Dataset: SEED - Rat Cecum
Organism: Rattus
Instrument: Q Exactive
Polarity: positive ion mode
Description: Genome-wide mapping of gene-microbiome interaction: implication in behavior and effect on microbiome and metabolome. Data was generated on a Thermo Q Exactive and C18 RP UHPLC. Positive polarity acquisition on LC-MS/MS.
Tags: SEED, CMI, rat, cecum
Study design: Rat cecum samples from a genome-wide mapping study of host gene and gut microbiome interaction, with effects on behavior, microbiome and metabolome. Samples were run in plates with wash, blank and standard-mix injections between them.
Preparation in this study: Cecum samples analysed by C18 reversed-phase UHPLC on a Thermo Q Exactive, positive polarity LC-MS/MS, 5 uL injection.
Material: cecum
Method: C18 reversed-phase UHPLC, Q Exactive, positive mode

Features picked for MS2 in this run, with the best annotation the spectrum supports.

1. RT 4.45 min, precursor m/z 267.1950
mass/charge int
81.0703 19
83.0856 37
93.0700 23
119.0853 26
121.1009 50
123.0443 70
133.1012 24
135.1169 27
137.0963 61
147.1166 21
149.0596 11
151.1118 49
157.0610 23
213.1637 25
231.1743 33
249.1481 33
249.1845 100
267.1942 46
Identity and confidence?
Composition C16H27O3+; not identified further. Estimated probability 1.00.
Assigned peaks: 267.1942 precursor; 249.1845 C16H25O2+ (H2O lost); 231.1743 C16H23O+ (2 H2O lost); 213.1637 C16H21+ (3 H2O lost); 151.1118 C10H15O+ (C6H12O2 lost); 147.1166 C11H15+ (C5H12O3 lost); 137.0963 C9H13O+ (C7H14O2 lost); 135.1169 C10H15+ (C6H12O3 lost); 133.1012 C10H13+ (C6H14O3 lost); 123.0443 C7H7O2+ (C9H20O lost); 121.1009 C9H13+ (C7H14O3 lost); 119.0853 C9H11+ (C7H16O3 lost); 93.0700 C7H9+ (C9H18O3 lost); 83.0856 C6H11+ (C10H16O3 lost); 81.0703 C6H9+ (C10H18O3 lost)

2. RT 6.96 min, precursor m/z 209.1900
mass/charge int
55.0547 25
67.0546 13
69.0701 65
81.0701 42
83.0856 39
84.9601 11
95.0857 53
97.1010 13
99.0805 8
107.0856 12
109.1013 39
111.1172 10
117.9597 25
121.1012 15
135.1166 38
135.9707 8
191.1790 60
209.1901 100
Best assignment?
Composition C14H25O+; not identified further. Likely class: Fatty Acyls. Estimated probability 1.00.
Assigned peaks: 209.1901 precursor; 191.1790 C14H23+ (H2O lost); 135.1166 C10H15+ (C4H10O lost); 121.1012 C9H13+ (C5H12O lost); 111.1172 C8H15+ (C6H10O lost); 109.1013 C8H13+ (C6H12O lost); 107.0856 C8H11+ (C6H14O lost); 99.0805 C6H11O+ (C8H14 lost); 97.1010 C7H13+ (C7H12O lost); 95.0857 C7H11+ (C7H14O lost); 83.0856 C6H11+ (C8H14O lost); 81.0701 C6H9+ (C8H16O lost); 69.0701 C5H9+ (C9H16O lost); 67.0546 C5H7+ (C9H18O lost); 55.0547 C4H7+ (C10H18O lost)

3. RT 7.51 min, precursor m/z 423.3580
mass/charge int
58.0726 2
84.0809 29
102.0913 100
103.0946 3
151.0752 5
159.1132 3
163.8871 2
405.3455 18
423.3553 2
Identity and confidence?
Composition C25H47N2O3+; not identified further. Estimated probability 0.96.
Assigned peaks: 423.3553 precursor; 151.0752 C9H11O2+; 102.0913 C5H12NO+; 84.0809 C5H10N+

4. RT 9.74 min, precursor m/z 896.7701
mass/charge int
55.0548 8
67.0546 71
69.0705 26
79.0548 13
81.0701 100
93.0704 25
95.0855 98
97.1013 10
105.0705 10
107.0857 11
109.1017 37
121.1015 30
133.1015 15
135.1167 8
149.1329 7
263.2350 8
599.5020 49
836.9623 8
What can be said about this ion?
[M+NH4]+ of TG 54:6, C57H98O6 (rule-based lipid annotation). Sum composition; the individual chains are not resolved.
Assigned peaks: 599.5020 C39H67O4+; 149.1329 C11H17+; 135.1167 C10H15+; 133.1015 C10H13+; 121.1015 C9H13+; 109.1017 C8H13+; 107.0857 C8H11+; 105.0705 C8H9+; 97.1013 C7H13+; 95.0855 C7H11+; 93.0704 C7H9+; 81.0701 C6H9+; 79.0548 C6H7+; 69.0705 C5H9+; 67.0546 C5H7+; 55.0548 C4H7+
